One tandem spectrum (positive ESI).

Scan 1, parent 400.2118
382.201 -- 999 C23H28NO4+ (H2O lost), 91.055 -- 433 C7H7+, 131.086 -- 330 C10H11+, 107.086 -- 321 C8H11+, 123.081 -- 314, 109.102 -- 293 C8H13+, 149.096 -- 290 C10H13O+, 95.086 -- 277 C7H11+, 121.101 -- 276, 400.213 -- 264 precursor, 155.086 -- 260 C12H11+, 133.065 -- 252 C9H9O+, 109.065 -- 226 C7H9O+, 97.065 -- 185 C6H9O+, 289.158 -- 182 C21H21O+ (C2H9NO4 lost), 135.081 -- 178 C9H11O+, 105.070 -- 174 C8H9+, 123.117 -- 165 C9H15+, 119.086 -- 164 C9H11+, 206.118 -- 161 C12H16NO2+ (C11H14O3 lost), 177.091 -- 159 C11H13O2+, 113.060 -- 155 C6H9O2+
Annotation: Ion formula C23H30NO5+; adduct and structure open. tR 9.7 min.

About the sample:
Source given for the study: environmental samples
MS platform: Q Exactive
Material: seawater dissolved organic matter
Extract: PPL solid-phase extraction
Project: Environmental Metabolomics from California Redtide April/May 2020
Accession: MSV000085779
